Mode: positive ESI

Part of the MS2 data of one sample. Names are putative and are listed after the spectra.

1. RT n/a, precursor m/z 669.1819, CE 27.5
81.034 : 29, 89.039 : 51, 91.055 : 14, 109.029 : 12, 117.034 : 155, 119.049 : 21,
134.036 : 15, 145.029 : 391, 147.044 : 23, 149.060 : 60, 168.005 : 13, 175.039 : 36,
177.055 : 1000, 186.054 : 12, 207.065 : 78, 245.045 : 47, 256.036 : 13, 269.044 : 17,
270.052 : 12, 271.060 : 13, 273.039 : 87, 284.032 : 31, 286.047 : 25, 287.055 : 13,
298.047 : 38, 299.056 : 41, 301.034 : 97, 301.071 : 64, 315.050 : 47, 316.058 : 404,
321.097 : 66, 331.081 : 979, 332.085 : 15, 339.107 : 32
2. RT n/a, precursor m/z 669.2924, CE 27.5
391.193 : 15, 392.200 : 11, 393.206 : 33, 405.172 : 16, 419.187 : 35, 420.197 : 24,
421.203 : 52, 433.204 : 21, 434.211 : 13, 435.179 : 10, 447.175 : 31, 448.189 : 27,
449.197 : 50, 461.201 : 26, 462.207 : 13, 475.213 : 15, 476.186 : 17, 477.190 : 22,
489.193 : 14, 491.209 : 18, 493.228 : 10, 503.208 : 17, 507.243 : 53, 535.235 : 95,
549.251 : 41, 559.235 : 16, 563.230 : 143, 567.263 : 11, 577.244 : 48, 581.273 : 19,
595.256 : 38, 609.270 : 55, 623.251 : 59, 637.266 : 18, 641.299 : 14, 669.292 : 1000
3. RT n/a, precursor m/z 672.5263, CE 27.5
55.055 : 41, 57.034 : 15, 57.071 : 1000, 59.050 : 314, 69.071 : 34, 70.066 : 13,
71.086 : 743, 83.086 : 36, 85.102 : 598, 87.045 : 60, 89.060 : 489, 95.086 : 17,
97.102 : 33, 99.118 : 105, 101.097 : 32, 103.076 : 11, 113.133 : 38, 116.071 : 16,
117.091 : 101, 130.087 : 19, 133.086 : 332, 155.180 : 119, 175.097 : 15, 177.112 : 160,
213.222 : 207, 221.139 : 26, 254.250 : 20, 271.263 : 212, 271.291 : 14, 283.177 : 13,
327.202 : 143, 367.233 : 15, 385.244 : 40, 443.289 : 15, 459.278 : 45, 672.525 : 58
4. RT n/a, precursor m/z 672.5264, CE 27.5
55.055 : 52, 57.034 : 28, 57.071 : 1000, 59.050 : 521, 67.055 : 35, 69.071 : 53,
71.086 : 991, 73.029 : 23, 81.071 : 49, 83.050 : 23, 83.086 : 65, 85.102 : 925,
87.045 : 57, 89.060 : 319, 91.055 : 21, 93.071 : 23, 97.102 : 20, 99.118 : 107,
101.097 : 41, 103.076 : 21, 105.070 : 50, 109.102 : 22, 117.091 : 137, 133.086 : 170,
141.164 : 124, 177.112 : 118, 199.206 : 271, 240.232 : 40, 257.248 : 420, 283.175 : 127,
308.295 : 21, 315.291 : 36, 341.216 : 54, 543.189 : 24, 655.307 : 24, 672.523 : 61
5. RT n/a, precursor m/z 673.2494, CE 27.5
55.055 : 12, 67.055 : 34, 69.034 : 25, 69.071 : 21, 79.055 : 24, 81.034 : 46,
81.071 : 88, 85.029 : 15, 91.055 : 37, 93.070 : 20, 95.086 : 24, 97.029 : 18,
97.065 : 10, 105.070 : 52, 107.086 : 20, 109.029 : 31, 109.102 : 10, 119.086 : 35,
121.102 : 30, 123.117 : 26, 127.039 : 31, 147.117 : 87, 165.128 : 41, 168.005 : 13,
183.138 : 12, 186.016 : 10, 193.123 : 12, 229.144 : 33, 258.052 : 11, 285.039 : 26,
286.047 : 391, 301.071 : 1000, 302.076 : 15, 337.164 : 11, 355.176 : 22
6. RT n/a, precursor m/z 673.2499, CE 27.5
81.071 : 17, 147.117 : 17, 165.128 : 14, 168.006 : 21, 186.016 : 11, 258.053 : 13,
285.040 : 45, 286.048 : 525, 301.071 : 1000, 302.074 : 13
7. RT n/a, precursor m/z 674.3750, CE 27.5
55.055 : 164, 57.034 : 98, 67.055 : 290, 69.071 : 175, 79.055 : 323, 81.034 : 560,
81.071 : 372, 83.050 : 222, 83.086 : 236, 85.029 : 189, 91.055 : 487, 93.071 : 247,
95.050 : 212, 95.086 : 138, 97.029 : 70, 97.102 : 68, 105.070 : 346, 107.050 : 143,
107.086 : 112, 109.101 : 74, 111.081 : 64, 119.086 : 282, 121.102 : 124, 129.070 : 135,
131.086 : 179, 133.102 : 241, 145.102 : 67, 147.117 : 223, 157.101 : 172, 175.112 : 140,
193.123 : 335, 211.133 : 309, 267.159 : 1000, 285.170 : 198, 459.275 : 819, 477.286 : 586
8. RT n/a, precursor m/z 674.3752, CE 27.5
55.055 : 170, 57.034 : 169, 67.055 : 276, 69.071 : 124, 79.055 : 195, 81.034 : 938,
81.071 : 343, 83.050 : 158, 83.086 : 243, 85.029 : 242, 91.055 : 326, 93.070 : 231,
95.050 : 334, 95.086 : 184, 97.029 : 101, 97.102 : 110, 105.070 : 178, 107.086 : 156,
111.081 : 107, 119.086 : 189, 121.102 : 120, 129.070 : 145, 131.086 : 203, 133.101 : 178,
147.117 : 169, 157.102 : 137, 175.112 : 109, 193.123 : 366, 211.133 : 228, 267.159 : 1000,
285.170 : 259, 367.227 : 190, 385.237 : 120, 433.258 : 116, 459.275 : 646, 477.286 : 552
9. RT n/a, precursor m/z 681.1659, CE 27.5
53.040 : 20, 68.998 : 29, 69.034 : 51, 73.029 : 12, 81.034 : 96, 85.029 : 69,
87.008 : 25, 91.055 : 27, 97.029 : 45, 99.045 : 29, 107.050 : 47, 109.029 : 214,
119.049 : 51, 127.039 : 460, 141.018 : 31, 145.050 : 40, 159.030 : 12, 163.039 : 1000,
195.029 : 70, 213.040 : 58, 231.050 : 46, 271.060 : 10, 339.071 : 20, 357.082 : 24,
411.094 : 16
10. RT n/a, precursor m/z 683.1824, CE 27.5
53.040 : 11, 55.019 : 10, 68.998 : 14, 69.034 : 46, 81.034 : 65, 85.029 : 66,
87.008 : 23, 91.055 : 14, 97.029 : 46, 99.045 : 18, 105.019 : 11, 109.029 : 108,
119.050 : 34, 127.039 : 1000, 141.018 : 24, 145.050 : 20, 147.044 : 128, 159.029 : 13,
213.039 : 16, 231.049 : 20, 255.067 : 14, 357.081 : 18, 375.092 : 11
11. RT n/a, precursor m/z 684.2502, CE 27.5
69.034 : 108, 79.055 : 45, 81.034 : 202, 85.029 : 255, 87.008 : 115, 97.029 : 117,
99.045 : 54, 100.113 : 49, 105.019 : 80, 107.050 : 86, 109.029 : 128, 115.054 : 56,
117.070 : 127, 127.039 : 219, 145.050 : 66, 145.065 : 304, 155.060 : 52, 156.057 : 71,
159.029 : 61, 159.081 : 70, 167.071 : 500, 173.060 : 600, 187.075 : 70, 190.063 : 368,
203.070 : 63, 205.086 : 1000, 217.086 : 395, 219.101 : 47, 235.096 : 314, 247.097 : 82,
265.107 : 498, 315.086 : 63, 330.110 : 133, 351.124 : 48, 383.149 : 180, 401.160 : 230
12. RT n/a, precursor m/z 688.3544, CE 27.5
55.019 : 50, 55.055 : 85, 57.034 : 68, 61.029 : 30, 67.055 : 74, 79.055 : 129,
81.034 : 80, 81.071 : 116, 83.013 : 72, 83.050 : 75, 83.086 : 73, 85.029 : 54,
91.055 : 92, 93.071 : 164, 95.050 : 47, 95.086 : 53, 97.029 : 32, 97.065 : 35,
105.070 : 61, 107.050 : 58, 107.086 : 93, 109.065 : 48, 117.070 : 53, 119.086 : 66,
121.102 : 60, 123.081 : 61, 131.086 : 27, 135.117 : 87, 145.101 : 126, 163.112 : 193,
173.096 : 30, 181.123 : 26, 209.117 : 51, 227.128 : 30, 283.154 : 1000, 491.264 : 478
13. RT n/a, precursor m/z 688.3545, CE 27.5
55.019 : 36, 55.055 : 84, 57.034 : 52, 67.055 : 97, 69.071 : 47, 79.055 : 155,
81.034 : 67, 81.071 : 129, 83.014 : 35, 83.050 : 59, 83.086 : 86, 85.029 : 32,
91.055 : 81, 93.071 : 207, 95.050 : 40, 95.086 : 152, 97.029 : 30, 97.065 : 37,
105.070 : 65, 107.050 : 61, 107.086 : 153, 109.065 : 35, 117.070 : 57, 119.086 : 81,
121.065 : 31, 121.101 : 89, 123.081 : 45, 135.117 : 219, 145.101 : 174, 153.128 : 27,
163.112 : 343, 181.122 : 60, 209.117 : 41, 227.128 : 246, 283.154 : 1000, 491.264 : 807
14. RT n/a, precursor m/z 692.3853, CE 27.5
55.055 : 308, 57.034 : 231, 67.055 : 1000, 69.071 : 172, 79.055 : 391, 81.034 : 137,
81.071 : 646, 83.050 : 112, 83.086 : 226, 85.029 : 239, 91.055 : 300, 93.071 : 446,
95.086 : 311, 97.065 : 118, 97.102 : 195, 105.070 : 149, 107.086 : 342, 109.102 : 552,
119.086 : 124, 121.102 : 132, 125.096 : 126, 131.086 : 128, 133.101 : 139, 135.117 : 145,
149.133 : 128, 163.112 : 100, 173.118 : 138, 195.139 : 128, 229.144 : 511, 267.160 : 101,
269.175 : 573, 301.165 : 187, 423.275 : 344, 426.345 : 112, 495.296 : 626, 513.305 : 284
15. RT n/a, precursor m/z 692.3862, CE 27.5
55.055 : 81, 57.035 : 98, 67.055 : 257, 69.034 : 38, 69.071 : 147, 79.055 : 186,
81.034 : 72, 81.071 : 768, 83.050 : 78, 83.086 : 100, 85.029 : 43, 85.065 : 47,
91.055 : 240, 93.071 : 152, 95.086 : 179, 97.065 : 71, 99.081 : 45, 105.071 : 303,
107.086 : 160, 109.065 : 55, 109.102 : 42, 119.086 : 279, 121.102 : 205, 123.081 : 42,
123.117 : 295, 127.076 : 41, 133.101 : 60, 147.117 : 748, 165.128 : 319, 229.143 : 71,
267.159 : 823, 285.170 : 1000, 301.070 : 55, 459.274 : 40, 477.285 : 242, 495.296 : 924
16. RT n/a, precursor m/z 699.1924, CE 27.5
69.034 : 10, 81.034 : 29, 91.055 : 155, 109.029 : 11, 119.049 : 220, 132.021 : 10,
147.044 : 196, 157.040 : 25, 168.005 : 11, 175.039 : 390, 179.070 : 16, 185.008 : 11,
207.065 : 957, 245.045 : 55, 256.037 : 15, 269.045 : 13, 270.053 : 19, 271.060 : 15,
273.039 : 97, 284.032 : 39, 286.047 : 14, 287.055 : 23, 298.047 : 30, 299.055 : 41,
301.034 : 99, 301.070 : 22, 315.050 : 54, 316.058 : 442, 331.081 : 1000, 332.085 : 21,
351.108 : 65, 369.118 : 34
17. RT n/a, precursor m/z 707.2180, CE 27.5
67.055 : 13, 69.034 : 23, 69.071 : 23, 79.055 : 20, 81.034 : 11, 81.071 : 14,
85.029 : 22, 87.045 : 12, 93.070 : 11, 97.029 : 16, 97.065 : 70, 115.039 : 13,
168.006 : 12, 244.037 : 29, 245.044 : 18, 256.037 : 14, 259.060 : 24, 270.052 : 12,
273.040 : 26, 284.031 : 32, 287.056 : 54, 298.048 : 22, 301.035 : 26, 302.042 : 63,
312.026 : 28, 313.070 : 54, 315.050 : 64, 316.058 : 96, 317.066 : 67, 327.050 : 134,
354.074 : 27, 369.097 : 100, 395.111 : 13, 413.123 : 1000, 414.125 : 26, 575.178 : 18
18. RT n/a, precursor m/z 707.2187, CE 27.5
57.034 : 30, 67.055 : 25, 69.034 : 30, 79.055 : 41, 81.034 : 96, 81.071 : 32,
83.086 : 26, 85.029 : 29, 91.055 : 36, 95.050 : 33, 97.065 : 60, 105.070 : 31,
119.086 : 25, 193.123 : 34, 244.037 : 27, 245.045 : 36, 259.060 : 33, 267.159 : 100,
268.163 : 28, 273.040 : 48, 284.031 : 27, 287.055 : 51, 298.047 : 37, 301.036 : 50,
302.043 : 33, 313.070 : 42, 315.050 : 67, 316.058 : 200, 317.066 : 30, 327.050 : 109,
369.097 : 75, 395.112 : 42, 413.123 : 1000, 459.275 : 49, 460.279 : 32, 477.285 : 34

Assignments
1 (669.1819): Ion formula C33H33O15+; adduct and structure open. Likely class: Flavonoids. Confidence 1.00.
Fragment ions: m/z 89.039 C7H5+ | m/z 117.034 C8H5O+ | m/z 145.029 C9H5O2+ | m/z 149.060 C9H9O2+ | m/z 177.055 C10H9O3+ | m/z 207.065 C11H11O4+ | m/z 245.045 C13H9O5+ | m/z 273.039 C14H9O6+ | m/z 299.056 C16H11O6+ | m/z 301.034 C15H9O7+ | m/z 301.071 C16H13O6+ | m/z 315.050 C16H11O7+ | m/z 316.058 C16H12O7+• | m/z 321.097 C16H17O7+ | m/z 331.081 C17H15O7+
2 (669.2924): C37H41N4O8+; most likely C37H40N4O8 as [M+H]+. No structure assigned. Likely class: Tetrapyrroles and derivatives. Confidence 0.96.
Fragment ions: m/z 391.193 C26H23N4+ | m/z 393.206 C25H29O4+ | m/z 420.197 C29H26NO2+ | m/z 433.204 C28H25N4O+ | m/z 434.211 C30H28NO2+ | m/z 447.175 C34H23O+ | m/z 461.201 C34H25N2+ | m/z 476.186 C31H26NO4+ loss of C6H15N3O4 | m/z 493.228 C35H29N2O+ loss of C2H12N2O7 | m/z 507.243 C36H31N2O+ loss of CH10N2O7 | m/z 563.230 C33H31N4O5+ loss of C4H10O3 | m/z 577.244 C34H33N4O5+ loss of C3H8O3 | m/z 595.256 C34H35N4O6+ loss of C3H6O2 | m/z 609.270 C35H37N4O6+ loss of C2H4O2 | m/z 623.251 C35H35N4O7+ loss of C2H6O | m/z 637.266 C36H37N4O7+ loss of CH4O | m/z 641.299 C36H41N4O7+ loss of CO | m/z 669.292 C37H41N4O8+ precursor
3 (672.5263): C34H74NO11+; most likely C34H70O11 as [M+NH4]+. No structure assigned. Likely class: Organooxygen compounds. Confidence 0.94.
Fragment ions: m/z 55.055 C4H7+ | m/z 57.071 C4H9+ | m/z 59.050 C3H7O+ | m/z 71.086 C5H11+ | m/z 85.102 C6H13+ | m/z 87.045 C4H7O2+ | m/z 89.060 C4H9O2+ | m/z 99.118 C7H15+ | m/z 117.091 C6H13O2+ | m/z 133.086 C6H13O3+ | m/z 155.180 C11H23+ | m/z 177.112 C8H17O4+ | m/z 213.222 C14H29O+ | m/z 271.263 C17H35O2+ | m/z 327.202 C14H31O8+ | m/z 385.244 C17H37O9+ | m/z 672.525 C34H74NO11+ precursor
Chance of each structure for C34H70O11 [M+NH4]+: 0.15 CCCCCCCCCCOCC(C)OCC(C)OCC(C)OCC(C)OCCOCCOCCOCCOCCOCCO (in silico) | 0.85 other
4 (672.5264): C34H74NO11+; most likely C34H70O11 as [M+NH4]+. No structure assigned. Likely class: Organooxygen compounds.
Fragment ions: m/z 55.055 C4H7+ | m/z 57.071 C4H9+ | m/z 59.050 C3H7O+ | m/z 69.071 C5H9+ | m/z 71.086 C5H11+ | m/z 81.071 C6H9+ | m/z 83.086 C6H11+ | m/z 85.102 C6H13+ | m/z 87.045 C4H7O2+ | m/z 89.060 C4H9O2+ | m/z 99.118 C7H15+ | m/z 101.097 C6H13O+ | m/z 105.070 C8H9+ | m/z 117.091 C6H13O2+ | m/z 133.086 C6H13O3+ | m/z 141.164 C10H21+ | m/z 177.112 C8H17O4+ | m/z 199.206 C13H27O+ | m/z 240.232 C15H30NO+ | m/z 257.248 C16H33O2+ | m/z 283.175 C12H27O7+ | m/z 341.216 C15H33O8+ | m/z 672.523 C34H74NO11+ precursor
Chance of each structure for C34H70O11 [M+NH4]+: 0.15 CCCCCCCCCCOCC(C)OCC(C)OCC(C)OCC(C)OCCOCCOCCOCCOCCOCCO (in silico) | 0.85 other
5 (673.2494): Ion formula C34H41O14+; adduct and structure open.
Fragment ions: m/z 81.034 C5H5O+ | m/z 81.071 C6H9+ | m/z 105.070 C8H9+ | m/z 147.117 C11H15+ | m/z 165.128 C11H17O+ | m/z 286.047 C15H10O6+• | m/z 301.071 C16H13O6+
6 (673.2499): Ion formula C34H41O14+; adduct and structure open. Confidence 0.98.
Fragment ions: m/z 285.040 C15H9O6+ | m/z 286.048 C15H10O6+• | m/z 301.071 C16H13O6+
7 (674.3750): C33H56NO13+; most likely C33H52O13 as [M+NH4]+. No structure assigned. Confidence 0.91.
Fragment ions: m/z 55.055 C4H7+ | m/z 57.034 C3H5O+ | m/z 67.055 C5H7+ | m/z 69.071 C5H9+ | m/z 79.055 C6H7+ | m/z 81.034 C5H5O+ | m/z 81.071 C6H9+ | m/z 83.050 C5H7O+ | m/z 83.086 C6H11+ | m/z 85.029 C4H5O2+ | m/z 91.055 C7H7+ | m/z 93.071 C7H9+ | m/z 95.050 C6H7O+ | m/z 95.086 C7H11+ | m/z 97.029 C5H5O2+ | m/z 97.102 C7H13+ | m/z 105.070 C8H9+ | m/z 107.050 C7H7O+ | m/z 107.086 C8H11+ | m/z 109.101 C8H13+ | m/z 111.081 C7H11O+ | m/z 119.086 C9H11+ | m/z 121.102 C9H13+ | m/z 129.070 C10H9+ | m/z 131.086 C10H11+ | m/z 133.102 C10H13+ | m/z 145.102 C11H13+ | m/z 147.117 C11H15+ | m/z 157.101 C12H13+ | m/z 175.112 C12H15O+ | m/z 193.123 C12H17O2+ | m/z 211.133 C12H19O3+ | m/z 267.159 C15H23O4+ | m/z 285.170 C15H25O5+ | m/z 477.286 C27H41O7+ loss of C6H15NO6
8 (674.3752): C33H56NO13+; most likely C33H52O13 as [M+NH4]+. No structure assigned. Confidence 0.91.
Fragment ions: m/z 55.055 C4H7+ | m/z 57.034 C3H5O+ | m/z 67.055 C5H7+ | m/z 69.071 C5H9+ | m/z 79.055 C6H7+ | m/z 81.034 C5H5O+ | m/z 81.071 C6H9+ | m/z 83.050 C5H7O+ | m/z 83.086 C6H11+ | m/z 85.029 C4H5O2+ | m/z 91.055 C7H7+ | m/z 93.070 C7H9+ | m/z 95.050 C6H7O+ | m/z 95.086 C7H11+ | m/z 97.029 C5H5O2+ | m/z 97.102 C7H13+ | m/z 105.070 C8H9+ | m/z 107.086 C8H11+ | m/z 111.081 C7H11O+ | m/z 119.086 C9H11+ | m/z 121.102 C9H13+ | m/z 129.070 C10H9+ | m/z 131.086 C10H11+ | m/z 133.101 C10H13+ | m/z 147.117 C11H15+ | m/z 157.102 C12H13+ | m/z 175.112 C12H15O+ | m/z 193.123 C12H17O2+ | m/z 211.133 C12H19O3+ | m/z 267.159 C15H23O4+ | m/z 285.170 C15H25O5+ | m/z 367.227 C24H31O3+ | m/z 433.258 C25H37O6+ | m/z 477.286 C27H41O7+ loss of C6H15NO6
9 (681.1659): Ion formula C30H33O18+; adduct and structure open.
Fragment ions: m/z 69.034 C4H5O+ | m/z 81.034 C5H5O+ | m/z 85.029 C4H5O2+ | m/z 97.029 C5H5O2+ | m/z 107.050 C7H7O+ | m/z 109.029 C6H5O2+ | m/z 119.049 C8H7O+ | m/z 127.039 C6H7O3+ | m/z 145.050 C6H9O4+ | m/z 163.039 C9H7O3+ | m/z 195.029 C9H7O5+ | m/z 213.040 C9H9O6+ | m/z 231.050 C9H11O7+
10 (683.1824): Ion formula probably C30H35O18+.
Fragment ions: m/z 69.034 C4H5O+ | m/z 81.034 C5H5O+ | m/z 85.029 C4H5O2+ | m/z 97.029 C5H5O2+ | m/z 109.029 C6H5O2+ | m/z 127.039 C6H7O3+ | m/z 147.044 C9H7O2+
11 (684.2502): C31H42NO16+; most likely C31H38O16 as [M+NH4]+. No structure assigned. Likely class: Lignan glycosides.
Fragment ions: m/z 69.034 C4H5O+ | m/z 79.055 C6H7+ | m/z 81.034 C5H5O+ | m/z 85.029 C4H5O2+ | m/z 87.008 C3H3O3+ | m/z 97.029 C5H5O2+ | m/z 99.045 C5H7O2+ | m/z 105.019 C3H5O4+ | m/z 107.050 C7H7O+ | m/z 109.029 C6H5O2+ | m/z 115.054 C9H7+ | m/z 117.070 C9H9+ | m/z 127.039 C6H7O3+ | m/z 145.050 C6H9O4+ | m/z 145.065 C10H9O+ | m/z 159.029 C6H7O5+ | m/z 159.081 C11H11O+ | m/z 167.071 C9H11O3+ | m/z 173.060 C11H9O2+ | m/z 187.075 C12H11O2+ | m/z 190.063 C11H10O3+• | m/z 203.070 C12H11O3+ | m/z 205.086 C12H13O3+ | m/z 217.086 C13H13O3+ | m/z 219.101 C13H15O3+ | m/z 235.096 C13H15O4+ | m/z 247.097 C14H15O4+ | m/z 265.107 C14H17O5+ | m/z 315.086 C17H15O6+ | m/z 330.110 C18H18O6+• | m/z 351.124 C21H19O5+ | m/z 383.149 C22H23O6+ | m/z 401.160 C22H25O7+
Chance of each structure for C31H38O16 [M+NH4]+: 0.21 COc1cc(C2OCC3C(c4cc(OC)c(OC5OC(COC(=O)CC(=O)O)C(O)C(O)C5O)c(OC)c4)OCC23)cc(OC)c1O (in silico) | 0.79 other
12 (688.3544): C33H54NO14+; most likely C33H50O14 as [M+NH4]+. No structure assigned. Confidence 0.94.
Fragment ions: m/z 55.019 C3H3O+ | m/z 55.055 C4H7+ | m/z 57.034 C3H5O+ | m/z 67.055 C5H7+ | m/z 79.055 C6H7+ | m/z 81.034 C5H5O+ | m/z 81.071 C6H9+ | m/z 83.013 C4H3O2+ | m/z 83.050 C5H7O+ | m/z 83.086 C6H11+ | m/z 85.029 C4H5O2+ | m/z 91.055 C7H7+ | m/z 93.071 C7H9+ | m/z 95.050 C6H7O+ | m/z 95.086 C7H11+ | m/z 105.070 C8H9+ | m/z 107.050 C7H7O+ | m/z 107.086 C8H11+ | m/z 109.065 C7H9O+ | m/z 117.070 C9H9+ | m/z 119.086 C9H11+ | m/z 121.102 C9H13+ | m/z 123.081 C8H11O+ | m/z 135.117 C10H15+ | m/z 145.101 C11H13+ | m/z 163.112 C11H15O+ | m/z 209.117 C12H17O3+ | m/z 283.154 C15H23O5+ | m/z 491.264 C27H39O8+ loss of C6H15NO6
13 (688.3545): C33H54NO14+; most likely C33H50O14 as [M+NH4]+. No structure assigned.
Fragment ions: m/z 55.055 C4H7+ | m/z 57.034 C3H5O+ | m/z 67.055 C5H7+ | m/z 69.071 C5H9+ | m/z 79.055 C6H7+ | m/z 81.034 C5H5O+ | m/z 81.071 C6H9+ | m/z 83.050 C5H7O+ | m/z 83.086 C6H11+ | m/z 91.055 C7H7+ | m/z 93.071 C7H9+ | m/z 95.050 C6H7O+ | m/z 95.086 C7H11+ | m/z 105.070 C8H9+ | m/z 107.050 C7H7O+ | m/z 107.086 C8H11+ | m/z 117.070 C9H9+ | m/z 119.086 C9H11+ | m/z 121.101 C9H13+ | m/z 123.081 C8H11O+ | m/z 135.117 C10H15+ | m/z 145.101 C11H13+ | m/z 163.112 C11H15O+ | m/z 181.122 C11H17O2+ | m/z 209.117 C12H17O3+ | m/z 227.128 C12H19O4+ | m/z 283.154 C15H23O5+ | m/z 491.264 C27H39O8+ loss of C6H15NO6
14 (692.3853): C33H58NO14+; most likely C33H54O14 as [M+NH4]+. No structure assigned. Confidence 0.95.
Fragment ions: m/z 55.055 C4H7+ | m/z 57.034 C3H5O+ | m/z 67.055 C5H7+ | m/z 69.071 C5H9+ | m/z 79.055 C6H7+ | m/z 81.034 C5H5O+ | m/z 81.071 C6H9+ | m/z 83.050 C5H7O+ | m/z 83.086 C6H11+ | m/z 85.029 C4H5O2+ | m/z 91.055 C7H7+ | m/z 93.071 C7H9+ | m/z 95.086 C7H11+ | m/z 97.065 C6H9O+ | m/z 97.102 C7H13+ | m/z 105.070 C8H9+ | m/z 107.086 C8H11+ | m/z 109.102 C8H13+ | m/z 119.086 C9H11+ | m/z 121.102 C9H13+ | m/z 125.096 C8H13O+ | m/z 131.086 C10H11+ | m/z 133.101 C10H13+ | m/z 135.117 C10H15+ | m/z 149.133 C11H17+ | m/z 163.112 C11H15O+ | m/z 173.118 C9H17O3+ | m/z 195.139 C12H19O2+ | m/z 229.144 C12H21O4+ | m/z 267.160 C15H23O4+ | m/z 269.175 C15H25O4+ | m/z 301.165 C15H25O6+ | m/z 423.275 C24H39O6+ | m/z 495.296 C27H43O8+ loss of C6H15NO6 | m/z 513.305 C27H45O9+ loss of C6H13NO5
15 (692.3862): C33H58NO14+; most likely C33H54O14 as [M+NH4]+. No structure assigned. Confidence 0.98.
Fragment ions: m/z 55.055 C4H7+ | m/z 57.035 C3H5O+ | m/z 67.055 C5H7+ | m/z 69.071 C5H9+ | m/z 79.055 C6H7+ | m/z 81.034 C5H5O+ | m/z 81.071 C6H9+ | m/z 83.050 C5H7O+ | m/z 83.086 C6H11+ | m/z 85.029 C4H5O2+ | m/z 85.065 C5H9O+ | m/z 91.055 C7H7+ | m/z 93.071 C7H9+ | m/z 95.086 C7H11+ | m/z 97.065 C6H9O+ | m/z 99.081 C6H11O+ | m/z 105.071 C8H9+ | m/z 107.086 C8H11+ | m/z 109.065 C7H9O+ | m/z 109.102 C8H13+ | m/z 119.086 C9H11+ | m/z 121.102 C9H13+ | m/z 123.081 C8H11O+ | m/z 123.117 C9H15+ | m/z 127.076 C7H11O2+ | m/z 133.101 C10H13+ | m/z 147.117 C11H15+ | m/z 165.128 C11H17O+ | m/z 229.143 C12H21O4+ | m/z 267.159 C15H23O4+ | m/z 285.170 C15H25O5+ | m/z 301.070 C16H13O6+ | m/z 495.296 C27H43O8+ loss of C6H15NO6
16 (699.1924): Ion formula C34H35O16+; adduct and structure open. Likely class: Flavonoids. Confidence 1.00.
Fragment ions: m/z 91.055 C7H7+ | m/z 119.049 C8H7O+ | m/z 147.044 C9H7O2+ | m/z 175.039 C10H7O3+ | m/z 207.065 C11H11O4+ | m/z 245.045 C13H9O5+ | m/z 273.039 C14H9O6+ | m/z 299.055 C16H11O6+ | m/z 301.034 C15H9O7+ | m/z 315.050 C16H11O7+ | m/z 316.058 C16H12O7+• | m/z 331.081 C17H15O7+ | m/z 351.108 C17H19O8+
17 (707.2180): Ion formula probably C33H39O17+. Confidence 0.56.
Fragment ions: m/z 97.065 C6H9O+ | m/z 287.056 C15H11O6+ | m/z 313.070 C17H13O6+ | m/z 315.050 C16H11O7+ | m/z 317.066 C16H13O7+ | m/z 327.050 C17H11O7+ | m/z 369.097 C20H17O7+ | m/z 413.123 C22H21O8+
18 (707.2187): Ion formula probably C33H39O17+. Confidence 0.56.
Fragment ions: m/z 79.055 C6H7+ | m/z 81.034 C5H5O+ | m/z 97.065 C6H9O+ | m/z 267.159 C15H23O4+ | m/z 273.040 C14H9O6+ | m/z 287.055 C15H11O6+ | m/z 301.036 C15H9O7+ | m/z 313.070 C17H13O6+ | m/z 315.050 C16H11O7+ | m/z 316.058 C16H12O7+• | m/z 327.050 C17H11O7+ | m/z 369.097 C20H17O7+ | m/z 395.112 C22H19O7+ | m/z 413.123 C22H21O8+
